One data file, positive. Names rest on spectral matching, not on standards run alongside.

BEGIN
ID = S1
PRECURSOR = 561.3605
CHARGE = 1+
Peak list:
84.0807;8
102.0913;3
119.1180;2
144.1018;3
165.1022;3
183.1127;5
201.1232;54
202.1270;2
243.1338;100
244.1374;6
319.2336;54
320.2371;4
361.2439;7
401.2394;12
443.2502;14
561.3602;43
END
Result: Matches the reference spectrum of deferoxamine. Formula C25H48N6O8, ion [M+H]+, structure C(CCCCN)N(O)C(=O)CCC(=O)NCCCCCN(O)C(=O)CCC(=O)NCCCCCN(O)C(C)=O. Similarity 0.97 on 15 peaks. Eluted at 661 s.
Fragment ions: 561.3602: C25H49N6O8+ (precursor) | 443.2502: C20H35N4O7+ | 401.2394: C18H33N4O6+ | 361.2439: C16H33N4O5+ | 319.2336: C14H31N4O4+ (piece *N(O)CCCCCNC(=O)CCC(=O)N(O)CCCCCN) | 243.1338: C11H19N2O4+ (piece *C(=O)CCC(=O)NCCCCCN(O)C(C)=O) | 201.1232: C9H17N2O3+ | 183.1127: C9H15N2O2+ | 165.1022: C9H13N2O+ | 144.1018: C7H14NO2+ (piece *CCCCCN(O)C(C)=O) | 119.1180: C5H15N2O+ (piece *N(O)CCCCCN) | 102.0913: C5H12NO+ | 84.0807: C5H10N+

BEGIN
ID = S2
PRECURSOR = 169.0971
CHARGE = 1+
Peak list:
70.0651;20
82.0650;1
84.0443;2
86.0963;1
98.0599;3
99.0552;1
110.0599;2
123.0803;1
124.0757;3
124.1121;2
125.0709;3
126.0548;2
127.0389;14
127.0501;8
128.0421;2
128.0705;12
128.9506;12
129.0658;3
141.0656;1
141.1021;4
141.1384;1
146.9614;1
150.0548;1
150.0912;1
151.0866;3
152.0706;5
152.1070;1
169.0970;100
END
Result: Composition C8H13N2O2+; not identified further. Eluted at 491 s.
Fragment ions: 169.0970: C8H13N2O2+ (precursor) | 152.0706: C8H10NO2+ loss of NH3 | 151.0866: C8H11N2O+ loss of H2O | 141.1021: C7H13N2O+ loss of CO | 141.0656: C6H9N2O2+ loss of C2H4 | 129.0658: C5H9N2O2+ loss of C3H4 | 128.0705: C6H10NO2+ loss of C2H3N | 127.0501: C5H7N2O2+ loss of C3H6 | 126.0548: C6H8NO2+ loss of C2H5N | 125.0709: C6H9N2O+ loss of C2H4O | 124.0757: C7H10NO+ loss of CH3NO | 110.0599: C6H8NO+ loss of C2H5NO | 99.0552: C4H7N2O+ loss of C4H6O | 98.0599: C5H8NO+ loss of C3H5NO | 86.0963: C5H12N+ loss of C3HNO2 | 84.0443: C4H6NO+ loss of C4H7NO | 82.0650: C5H8N+ loss of C3H5NO2 | 70.0651: C4H8N+ loss of C4H5NO2

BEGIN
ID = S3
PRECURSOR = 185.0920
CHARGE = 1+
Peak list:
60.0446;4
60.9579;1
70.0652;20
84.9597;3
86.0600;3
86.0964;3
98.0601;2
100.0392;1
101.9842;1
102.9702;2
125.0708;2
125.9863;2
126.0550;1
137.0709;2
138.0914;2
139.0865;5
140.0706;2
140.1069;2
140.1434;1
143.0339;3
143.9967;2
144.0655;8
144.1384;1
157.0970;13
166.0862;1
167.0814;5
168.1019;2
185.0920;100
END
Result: Composition C8H13N2O3+; not identified further. Eluted at 491 s.
Fragment ions: 185.0920: C8H13N2O3+ (precursor) | 167.0814: C8H11N2O2+ loss of H2O | 157.0970: C7H13N2O2+ loss of CO | 144.0655: C6H10NO3+ loss of C2H3N | 140.0706: C7H10NO2+ loss of CH3NO | 139.0865: C7H11N2O+ loss of CH2O2 | 137.0709: C7H9N2O+ loss of CH4O2 | 126.0550: C6H8NO2+ loss of C2H5NO | 125.0708: C6H9N2O+ loss of C2H4O2 | 100.0392: C4H6NO2+ loss of C4H7NO | 98.0601: C5H8NO+ loss of C3H5NO2 | 86.0964: C5H12N+ loss of C3HNO3 | 86.0600: C4H8NO+ loss of C4H5NO2 | 70.0652: C4H8N+ | 60.0446: C2H6NO+

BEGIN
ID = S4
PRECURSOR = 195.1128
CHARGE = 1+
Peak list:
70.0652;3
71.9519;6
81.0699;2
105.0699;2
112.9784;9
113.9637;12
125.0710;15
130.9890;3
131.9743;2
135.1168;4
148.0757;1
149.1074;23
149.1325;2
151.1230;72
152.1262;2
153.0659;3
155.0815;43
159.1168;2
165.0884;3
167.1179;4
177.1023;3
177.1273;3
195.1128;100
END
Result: Composition C10H15N2O2+; not identified further. Eluted at 496 s.
Fragment ions: 195.1128: C10H15N2O2+ (precursor) | 167.1179: C9H15N2O+ loss of CO | 155.0815: C7H11N2O2+ loss of C3H4 | 151.1230: C9H15N2+ loss of CO2 | 149.1074: C9H13N2+ loss of CH2O2 | 125.0710: C6H9N2O+ loss of C4H6O | 70.0652: C4H8N+

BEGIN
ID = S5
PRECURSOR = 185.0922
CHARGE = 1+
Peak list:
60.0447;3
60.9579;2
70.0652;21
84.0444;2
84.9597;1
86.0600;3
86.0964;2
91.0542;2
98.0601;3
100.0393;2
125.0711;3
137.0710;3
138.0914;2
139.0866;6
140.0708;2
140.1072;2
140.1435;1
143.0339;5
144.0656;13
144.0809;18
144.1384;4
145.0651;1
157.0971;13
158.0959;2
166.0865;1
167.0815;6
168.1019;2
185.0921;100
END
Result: Composition C8H13N2O3+; not identified further. Eluted at 560 s.
Fragment ions: 185.0921: C8H13N2O3+ (precursor) | 167.0815: C8H11N2O2+ loss of H2O | 157.0971: C7H13N2O2+ loss of CO | 144.0656: C6H10NO3+ loss of C2H3N | 140.0708: C7H10NO2+ loss of CH3NO | 139.0866: C7H11N2O+ loss of CH2O2 | 137.0710: C7H9N2O+ loss of CH4O2 | 125.0711: C6H9N2O+ loss of C2H4O2 | 100.0393: C4H6NO2+ loss of C4H7NO | 98.0601: C5H8NO+ loss of C3H5NO2 | 91.0542: C7H7+ loss of CH6N2O3 | 86.0964: C5H12N+ loss of C3HNO3 | 86.0600: C4H8NO+ loss of C4H5NO2 | 84.0444: C4H6NO+ | 70.0652: C4H8N+ | 60.0447: C2H6NO+

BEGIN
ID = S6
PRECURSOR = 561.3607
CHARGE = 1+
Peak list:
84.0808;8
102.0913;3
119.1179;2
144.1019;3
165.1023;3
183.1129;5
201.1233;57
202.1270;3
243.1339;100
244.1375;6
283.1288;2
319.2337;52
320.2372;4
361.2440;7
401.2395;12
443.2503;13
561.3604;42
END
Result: Level 2: deferoxamine | C25H48N6O8 | [M+H]+ | O=C(CCC(=O)N(O)CCCCCNC(=O)CCC(=O)N(O)CCCCCN)NCCCCCN(O)C(C)=O. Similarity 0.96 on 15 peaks. Eluted at 513 s.
Fragment ions: 561.3604: C25H49N6O8+ (precursor) | 443.2503: C20H35N4O7+ | 401.2395: C18H33N4O6+ | 361.2440: C16H33N4O5+ | 319.2337: C14H31N4O4+ (piece *N(O)CCCCCNC(=O)CCC(=O)N(O)CCCCCN) | 283.1288: C13H19N2O5+ | 243.1339: C11H19N2O4+ (piece *C(=O)CCC(=O)NCCCCCN(O)C(C)=O) | 201.1233: C9H17N2O3+ | 183.1129: C9H15N2O2+ | 165.1023: C9H13N2O+ | 144.1019: C7H14NO2+ (piece *CCCCCN(O)C(C)=O) | 119.1179: C5H15N2O+ (piece *N(O)CCCCCN) | 102.0913: C5H12NO+ | 84.0808: C5H10N+

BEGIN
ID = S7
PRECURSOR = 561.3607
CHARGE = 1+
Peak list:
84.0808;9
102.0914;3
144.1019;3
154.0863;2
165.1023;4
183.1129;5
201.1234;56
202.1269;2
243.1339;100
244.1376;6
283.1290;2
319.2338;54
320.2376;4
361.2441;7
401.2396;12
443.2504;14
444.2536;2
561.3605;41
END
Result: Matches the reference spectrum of deferoxamine. Formula C25H48N6O8, ion [M+H]+, structure CC(=O)N(O)CCCCCNC(=O)CCC(=O)N(O)CCCCCNC(=O)CCC(=O)N(O)CCCCCN. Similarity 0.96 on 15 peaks. Eluted at 640 s.
Fragment ions: 561.3605: C25H49N6O8+ (precursor) | 443.2504: C20H35N4O7+ | 401.2396: C18H33N4O6+ | 361.2441: C16H33N4O5+ | 319.2338: C14H31N4O4+ (piece *N(O)CCCCCNC(=O)CCC(=O)N(O)CCCCCN) | 283.1290: C13H19N2O5+ | 243.1339: C11H19N2O4+ (piece *C(=O)CCC(=O)NCCCCCN(O)C(C)=O) | 201.1234: C9H17N2O3+ | 183.1129: C9H15N2O2+ | 165.1023: C9H13N2O+ | 154.0863: C8H12NO2+ | 144.1019: C7H14NO2+ (piece *CCCCCN(O)C(C)=O) | 102.0914: C5H12NO+ | 84.0808: C5H10N+

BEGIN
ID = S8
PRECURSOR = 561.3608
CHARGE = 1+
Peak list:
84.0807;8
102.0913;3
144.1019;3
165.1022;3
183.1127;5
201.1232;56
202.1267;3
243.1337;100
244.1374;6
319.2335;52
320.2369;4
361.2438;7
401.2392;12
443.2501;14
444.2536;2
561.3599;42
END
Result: C25H48N6O8, seen as [M+H]+. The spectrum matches deferoxamine, CC(=O)N(O)CCCCCNC(=O)CCC(=O)N(O)CCCCCNC(=O)CCC(=O)N(O)CCCCCN (MSI level 2). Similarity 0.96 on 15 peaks. Eluted at 492 s.
Fragment ions: 561.3599: C25H49N6O8+ (precursor) | 443.2501: C20H35N4O7+ | 401.2392: C18H33N4O6+ | 361.2438: C16H33N4O5+ | 319.2335: C14H31N4O4+ (piece *N(O)CCCCCNC(=O)CCC(=O)N(O)CCCCCN) | 243.1337: C11H19N2O4+ (piece *C(=O)CCC(=O)NCCCCCN(O)C(C)=O) | 201.1232: C9H17N2O3+ | 183.1127: C9H15N2O2+ | 165.1022: C9H13N2O+ | 144.1019: C7H14NO2+ (piece *CCCCCN(O)C(C)=O) | 102.0913: C5H12NO+ | 84.0807: C5H10N+

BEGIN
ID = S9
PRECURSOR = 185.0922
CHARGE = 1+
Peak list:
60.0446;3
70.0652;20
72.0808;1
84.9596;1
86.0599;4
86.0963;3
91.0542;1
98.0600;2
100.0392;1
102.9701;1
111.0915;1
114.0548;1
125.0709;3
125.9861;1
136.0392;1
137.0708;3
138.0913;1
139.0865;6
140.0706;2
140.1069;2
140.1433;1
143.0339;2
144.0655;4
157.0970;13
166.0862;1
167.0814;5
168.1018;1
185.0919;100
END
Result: Likely formula C8H12N2O3 ([M+H]+, ion C8H13N2O3+). Eluted at 514 s.
Structure candidates for C8H12N2O3 [M+H]+, most likely first: O=C1NC(CO)C(=O)N2CCCC12 13% | O=C1C(CO)NC(=O)N2CCCC12 3% | none of these 84%
Fragment ions: 185.0919: C8H13N2O3+ (precursor) | 167.0814: C8H11N2O2+ loss of H2O | 157.0970: C7H13N2O2+ loss of CO | 144.0655: C6H10NO3+ loss of C2H3N | 140.0706: C7H10NO2+ loss of CH3NO | 139.0865: C7H11N2O+ loss of CH2O2 | 137.0708: C7H9N2O+ loss of CH4O2 | 125.0709: C6H9N2O+ loss of C2H4O2 | 114.0548: C5H8NO2+ loss of C3H5NO | 100.0392: C4H6NO2+ loss of C4H7NO | 98.0600: C5H8NO+ loss of C3H5NO2 | 91.0542: C7H7+ loss of CH6N2O3 | 86.0963: C5H12N+ loss of C3HNO3 | 86.0599: C4H8NO+ loss of C4H5NO2 | 72.0808: C4H10N+ | 70.0652: C4H8N+ | 60.0446: C2H6NO+

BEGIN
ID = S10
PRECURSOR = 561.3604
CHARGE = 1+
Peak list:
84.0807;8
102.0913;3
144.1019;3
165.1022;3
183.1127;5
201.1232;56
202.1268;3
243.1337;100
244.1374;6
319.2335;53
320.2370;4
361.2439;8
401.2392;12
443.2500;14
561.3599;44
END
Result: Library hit: deferoxamine; C25H48N6O8; [M+H]+; CC(=O)N(O)CCCCCNC(=O)CCC(=O)N(O)CCCCCNC(=O)CCC(=O)N(O)CCCCCN. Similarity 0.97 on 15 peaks. Eluted at 577 s.
Fragment ions: 561.3599: C25H49N6O8+ (precursor) | 443.2500: C20H35N4O7+ | 401.2392: C18H33N4O6+ | 361.2439: C16H33N4O5+ | 319.2335: C14H31N4O4+ (piece *N(O)CCCCCNC(=O)CCC(=O)N(O)CCCCCN) | 243.1337: C11H19N2O4+ (piece *C(=O)CCC(=O)NCCCCCN(O)C(C)=O) | 201.1232: C9H17N2O3+ | 183.1127: C9H15N2O2+ | 165.1022: C9H13N2O+ | 144.1019: C7H14NO2+ (piece *CCCCCN(O)C(C)=O) | 102.0913: C5H12NO+ | 84.0807: C5H10N+

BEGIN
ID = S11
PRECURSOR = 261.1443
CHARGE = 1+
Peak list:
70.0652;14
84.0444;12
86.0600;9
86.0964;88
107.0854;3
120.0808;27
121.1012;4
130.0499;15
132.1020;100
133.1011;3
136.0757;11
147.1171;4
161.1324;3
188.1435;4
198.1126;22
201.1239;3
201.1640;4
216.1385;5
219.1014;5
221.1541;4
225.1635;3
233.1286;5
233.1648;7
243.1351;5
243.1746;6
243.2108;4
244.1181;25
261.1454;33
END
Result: Level 3: C11H20N2O5 | [M+H]+ | gamma-Glutamylleucine or isomer | CC(C)CC(N=C(O)CCC(N)C(=O)O)C(=O)O. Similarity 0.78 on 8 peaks. Eluted at 636 s.
Fragment ions: 261.1454: C11H21N2O5+ (precursor) | 244.1181: C11H18NO5+ loss of NH3 | 198.1126: C10H16NO3+ loss of CH5NO2 | 132.1020: C6H14NO2+ | 130.0499: C5H8NO3+ | 86.0964: C5H12N+ | 86.0600: C4H8NO+ | 84.0444: C4H6NO+

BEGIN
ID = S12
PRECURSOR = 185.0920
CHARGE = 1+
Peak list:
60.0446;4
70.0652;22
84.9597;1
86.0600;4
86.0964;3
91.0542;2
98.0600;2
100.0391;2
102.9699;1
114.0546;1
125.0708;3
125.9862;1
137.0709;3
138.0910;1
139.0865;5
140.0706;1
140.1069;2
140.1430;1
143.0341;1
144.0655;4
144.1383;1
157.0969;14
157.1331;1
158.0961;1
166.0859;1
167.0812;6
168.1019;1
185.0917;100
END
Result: Likely formula C8H12N2O3 ([M+H]+, ion C8H13N2O3+). Eluted at 540 s.
Structure candidates for C8H12N2O3 [M+H]+, most likely first: O=C1NC(CO)C(=O)N2CCCC12 13% | O=C1C(CO)NC(=O)N2CCCC12 3% | none of these 84%
Fragment ions: 185.0917: C8H13N2O3+ (precursor) | 167.0812: C8H11N2O2+ loss of H2O | 157.0969: C7H13N2O2+ loss of CO | 144.0655: C6H10NO3+ loss of C2H3N | 140.0706: C7H10NO2+ loss of CH3NO | 139.0865: C7H11N2O+ loss of CH2O2 | 137.0709: C7H9N2O+ loss of CH4O2 | 125.0708: C6H9N2O+ loss of C2H4O2 | 114.0546: C5H8NO2+ loss of C3H5NO | 100.0391: C4H6NO2+ loss of C4H7NO | 98.0600: C5H8NO+ loss of C3H5NO2 | 91.0542: C7H7+ loss of CH6N2O3 | 86.0964: C5H12N+ loss of C3HNO3 | 86.0600: C4H8NO+ loss of C4H5NO2 | 70.0652: C4H8N+ | 60.0446: C2H6NO+

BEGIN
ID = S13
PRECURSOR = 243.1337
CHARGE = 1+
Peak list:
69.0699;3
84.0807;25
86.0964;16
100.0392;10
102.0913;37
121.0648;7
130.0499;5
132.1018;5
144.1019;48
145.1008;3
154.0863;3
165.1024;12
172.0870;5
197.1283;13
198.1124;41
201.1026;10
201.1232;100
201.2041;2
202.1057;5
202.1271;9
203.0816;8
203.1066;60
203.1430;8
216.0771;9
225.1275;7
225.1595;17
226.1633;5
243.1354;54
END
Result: Composition C11H19N2O4+; not identified further. Eluted at 644 s.
Fragment ions: 243.1354: C11H19N2O4+ (precursor) | 201.1232: C9H17N2O3+ loss of C2H2O | 198.1124: C10H16NO3+ loss of CH3NO | 197.1283: C10H17N2O2+ loss of CH2O2 | 165.1024: C9H13N2O+ loss of C2H6O3 | 144.1019: C7H14NO2+ loss of C4H5NO2 | 132.1018: C6H14NO2+ | 130.0499: C5H8NO3+ | 121.0648: C8H9O+ | 102.0913: C5H12NO+ | 100.0392: C4H6NO2+ | 86.0964: C5H12N+ | 84.0807: C5H10N+

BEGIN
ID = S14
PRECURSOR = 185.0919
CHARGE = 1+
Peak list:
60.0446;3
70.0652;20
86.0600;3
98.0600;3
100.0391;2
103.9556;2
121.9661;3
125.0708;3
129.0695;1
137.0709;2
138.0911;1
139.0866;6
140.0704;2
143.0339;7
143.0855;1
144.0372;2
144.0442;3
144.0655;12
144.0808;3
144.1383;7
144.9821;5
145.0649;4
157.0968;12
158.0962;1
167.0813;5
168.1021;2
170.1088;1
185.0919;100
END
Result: Composition C8H13N2O3+; not identified further. Eluted at 663 s.
Fragment ions: 185.0919: C8H13N2O3+ (precursor) | 167.0813: C8H11N2O2+ loss of H2O | 157.0968: C7H13N2O2+ loss of CO | 144.0655: C6H10NO3+ loss of C2H3N | 140.0704: C7H10NO2+ loss of CH3NO | 139.0866: C7H11N2O+ loss of CH2O2 | 137.0709: C7H9N2O+ loss of CH4O2 | 125.0708: C6H9N2O+ loss of C2H4O2 | 100.0391: C4H6NO2+ loss of C4H7NO | 98.0600: C5H8NO+ loss of C3H5NO2 | 86.0600: C4H8NO+ loss of C4H5NO2 | 70.0652: C4H8N+ | 60.0446: C2H6NO+

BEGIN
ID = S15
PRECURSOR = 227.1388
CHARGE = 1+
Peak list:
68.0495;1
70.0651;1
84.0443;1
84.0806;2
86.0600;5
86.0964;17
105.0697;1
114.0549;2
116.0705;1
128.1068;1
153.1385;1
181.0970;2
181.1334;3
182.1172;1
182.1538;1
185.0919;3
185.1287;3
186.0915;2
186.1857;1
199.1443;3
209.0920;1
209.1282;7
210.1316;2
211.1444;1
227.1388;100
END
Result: Likely formula C11H18N2O3 ([M+H]+, ion C11H19N2O3+). Likely class: Carboxylic acids and derivatives. Eluted at 481 s.
Fragment ions: 227.1388: C11H19N2O3+ (precursor) | 209.1282: C11H17N2O2+ loss of H2O | 199.1443: C10H19N2O2+ loss of CO | 185.1287: C9H17N2O2+ loss of C2H2O | 185.0919: C8H13N2O3+ loss of C3H6 | 181.1334: C10H17N2O+ loss of CH2O2 | 181.0970: C9H13N2O2+ loss of C2H6O | 128.1068: C7H14NO+ loss of C4H5NO2 | 114.0549: C5H8NO2+ | 86.0964: C5H12N+ | 86.0600: C4H8NO+ | 84.0806: C5H10N+ | 70.0651: C4H8N+

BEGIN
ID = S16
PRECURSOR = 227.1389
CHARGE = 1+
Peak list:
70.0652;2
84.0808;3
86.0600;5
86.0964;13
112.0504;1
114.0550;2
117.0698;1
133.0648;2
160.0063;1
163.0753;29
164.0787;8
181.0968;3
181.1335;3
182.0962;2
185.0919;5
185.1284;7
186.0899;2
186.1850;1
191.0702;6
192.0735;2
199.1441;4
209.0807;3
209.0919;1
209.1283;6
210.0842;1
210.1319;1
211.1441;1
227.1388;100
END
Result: Composition C11H19N2O3+; not identified further. Eluted at 502 s.
Fragment ions: 227.1388: C11H19N2O3+ (precursor) | 209.1283: C11H17N2O2+ loss of H2O | 199.1441: C10H19N2O2+ loss of CO | 185.1284: C9H17N2O2+ loss of C2H2O | 185.0919: C8H13N2O3+ loss of C3H6 | 181.1335: C10H17N2O+ loss of CH2O2 | 181.0968: C9H13N2O2+ loss of C2H6O | 163.0753: C10H11O2+ loss of CH8N2O | 133.0648: C9H9O+ loss of C2H10N2O2 | 114.0550: C5H8NO2+ | 86.0964: C5H12N+ | 86.0600: C4H8NO+ | 84.0808: C5H10N+ | 70.0652: C4H8N+

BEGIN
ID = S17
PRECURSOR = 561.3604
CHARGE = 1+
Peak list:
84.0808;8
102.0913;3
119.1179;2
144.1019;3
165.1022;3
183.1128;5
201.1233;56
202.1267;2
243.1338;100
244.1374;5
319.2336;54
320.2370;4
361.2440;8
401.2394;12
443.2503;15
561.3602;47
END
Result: deferoxamine, C25H48N6O8, [M+H]+, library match (level 2). SMILES CC(=O)N(O)CCCCCNC(=O)CCC(=O)N(O)CCCCCNC(=O)CCC(=O)N(O)CCCCCN. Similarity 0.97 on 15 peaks. Eluted at 597 s.
Fragment ions: 561.3602: C25H49N6O8+ (precursor) | 443.2503: C20H35N4O7+ | 401.2394: C18H33N4O6+ | 361.2440: C16H33N4O5+ | 319.2336: C14H31N4O4+ (piece *N(O)CCCCCNC(=O)CCC(=O)N(O)CCCCCN) | 243.1338: C11H19N2O4+ (piece *C(=O)CCC(=O)NCCCCCN(O)C(C)=O) | 201.1233: C9H17N2O3+ | 183.1128: C9H15N2O2+ | 165.1022: C9H13N2O+ | 144.1019: C7H14NO2+ (piece *CCCCCN(O)C(C)=O) | 119.1179: C5H15N2O+ (piece *N(O)CCCCCN) | 102.0913: C5H12NO+ | 84.0808: C5H10N+

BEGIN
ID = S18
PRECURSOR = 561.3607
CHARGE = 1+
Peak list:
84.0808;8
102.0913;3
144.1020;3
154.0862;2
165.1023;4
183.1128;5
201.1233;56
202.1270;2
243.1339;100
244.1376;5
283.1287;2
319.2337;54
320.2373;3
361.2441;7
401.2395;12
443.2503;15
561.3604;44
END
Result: Level 2: deferoxamine | C25H48N6O8 | [M+H]+ | CC(=O)N(O)CCCCCNC(=O)CCC(=O)N(O)CCCCCNC(=O)CCC(=O)N(O)CCCCCN. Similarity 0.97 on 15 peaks. Eluted at 555 s.
Fragment ions: 561.3604: C25H49N6O8+ (precursor) | 443.2503: C20H35N4O7+ | 401.2395: C18H33N4O6+ | 361.2441: C16H33N4O5+ | 319.2337: C14H31N4O4+ (piece *N(O)CCCCCNC(=O)CCC(=O)N(O)CCCCCN) | 283.1287: C13H19N2O5+ | 243.1339: C11H19N2O4+ (piece *C(=O)CCC(=O)NCCCCCN(O)C(C)=O) | 201.1233: C9H17N2O3+ | 183.1128: C9H15N2O2+ | 165.1023: C9H13N2O+ | 154.0862: C8H12NO2+ | 144.1020: C7H14NO2+ (piece *CCCCCN(O)C(C)=O) | 102.0913: C5H12NO+ | 84.0808: C5H10N+

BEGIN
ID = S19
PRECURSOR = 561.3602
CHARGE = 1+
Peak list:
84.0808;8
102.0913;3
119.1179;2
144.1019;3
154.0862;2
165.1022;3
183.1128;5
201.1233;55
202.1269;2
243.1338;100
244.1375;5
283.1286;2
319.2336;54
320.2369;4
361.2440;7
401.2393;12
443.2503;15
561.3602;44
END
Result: Neutral formula C25H48N6O8 ([M+H]+); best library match deferoxamine, SMILES CC(=O)N(O)CCCCCNC(=O)CCC(=O)N(O)CCCCCNC(=O)CCC(=O)N(O)CCCCCN. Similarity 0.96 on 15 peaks. Eluted at 619 s.
Fragment ions: 561.3602: C25H49N6O8+ (precursor) | 443.2503: C20H35N4O7+ | 401.2393: C18H33N4O6+ | 361.2440: C16H33N4O5+ | 319.2336: C14H31N4O4+ (piece *N(O)CCCCCNC(=O)CCC(=O)N(O)CCCCCN) | 283.1286: C13H19N2O5+ | 243.1338: C11H19N2O4+ (piece *C(=O)CCC(=O)NCCCCCN(O)C(C)=O) | 201.1233: C9H17N2O3+ | 183.1128: C9H15N2O2+ | 165.1022: C9H13N2O+ | 154.0862: C8H12NO2+ | 144.1019: C7H14NO2+ (piece *CCCCCN(O)C(C)=O) | 119.1179: C5H15N2O+ (piece *N(O)CCCCCN) | 102.0913: C5H12NO+ | 84.0808: C5H10N+

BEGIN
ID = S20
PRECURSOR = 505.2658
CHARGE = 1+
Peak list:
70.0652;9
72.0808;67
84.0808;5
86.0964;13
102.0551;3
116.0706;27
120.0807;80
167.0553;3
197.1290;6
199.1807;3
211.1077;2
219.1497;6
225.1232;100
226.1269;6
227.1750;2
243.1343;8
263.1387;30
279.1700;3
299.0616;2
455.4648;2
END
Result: Likely formula C25H36N4O7 ([M+H]+, ion C25H37N4O7+). Eluted at 494 s.
Fragment ions: 263.1387: C14H19N2O3+ | 243.1343: C11H19N2O4+ | 225.1232: C11H17N2O3+ | 219.1497: C13H19N2O+ | 197.1290: C10H17N2O2+ | 120.0807: C8H10N+ | 116.0706: C5H10NO2+ | 86.0964: C5H12N+ | 84.0808: C5H10N+ | 72.0808: C4H10N+ | 70.0652: C4H8N+

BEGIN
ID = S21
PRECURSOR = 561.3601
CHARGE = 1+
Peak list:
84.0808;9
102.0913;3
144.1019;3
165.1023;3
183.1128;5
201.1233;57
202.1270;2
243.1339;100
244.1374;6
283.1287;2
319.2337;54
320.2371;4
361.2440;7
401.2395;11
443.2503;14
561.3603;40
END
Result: [M+H]+ of deferoxamine (C25H48N6O8); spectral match. CC(=O)N(O)CCCCCNC(=O)CCC(=O)N(O)CCCCCNC(=O)CCC(=O)N(O)CCCCCN. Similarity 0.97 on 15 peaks. Eluted at 534 s.
Fragment ions: 561.3603: C25H49N6O8+ (precursor) | 443.2503: C20H35N4O7+ | 401.2395: C18H33N4O6+ | 361.2440: C16H33N4O5+ | 319.2337: C14H31N4O4+ (piece *N(O)CCCCCNC(=O)CCC(=O)N(O)CCCCCN) | 283.1287: C13H19N2O5+ | 243.1339: C11H19N2O4+ (piece *C(=O)CCC(=O)NCCCCCN(O)C(C)=O) | 201.1233: C9H17N2O3+ | 183.1128: C9H15N2O2+ | 165.1023: C9H13N2O+ | 144.1019: C7H14NO2+ (piece *CCCCCN(O)C(C)=O) | 102.0913: C5H12NO+ | 84.0808: C5H10N+

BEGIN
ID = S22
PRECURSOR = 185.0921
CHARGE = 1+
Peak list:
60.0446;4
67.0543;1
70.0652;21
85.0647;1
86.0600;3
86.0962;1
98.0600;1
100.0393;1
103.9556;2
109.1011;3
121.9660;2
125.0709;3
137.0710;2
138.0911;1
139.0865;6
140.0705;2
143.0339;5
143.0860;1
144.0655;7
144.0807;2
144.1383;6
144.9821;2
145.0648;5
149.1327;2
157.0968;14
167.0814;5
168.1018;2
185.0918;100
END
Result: Composition C8H13N2O3+; not identified further. Likely class: Carboxylic acids and derivatives. Eluted at 639 s.
Fragment ions: 185.0918: C8H13N2O3+ (precursor) | 167.0814: C8H11N2O2+ loss of H2O | 157.0968: C7H13N2O2+ loss of CO | 144.0655: C6H10NO3+ loss of C2H3N | 140.0705: C7H10NO2+ loss of CH3NO | 139.0865: C7H11N2O+ loss of CH2O2 | 137.0710: C7H9N2O+ loss of CH4O2 | 125.0709: C6H9N2O+ loss of C2H4O2 | 100.0393: C4H6NO2+ loss of C4H7NO | 98.0600: C5H8NO+ loss of C3H5NO2 | 86.0962: C5H12N+ loss of C3HNO3 | 86.0600: C4H8NO+ loss of C4H5NO2 | 85.0647: C5H9O+ | 70.0652: C4H8N+ | 67.0543: C5H7+ | 60.0446: C2H6NO+

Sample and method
Organism: Micromonospora chokoriensis
Mass spectrometer: Q Exactive
Sample metadata: extract: Bligh and Dyer extraction, lower layer, methanol reconstituted; medium: A1 agar; method: Q Exactive
Dataset: Micromonospora DesFerrioxamines
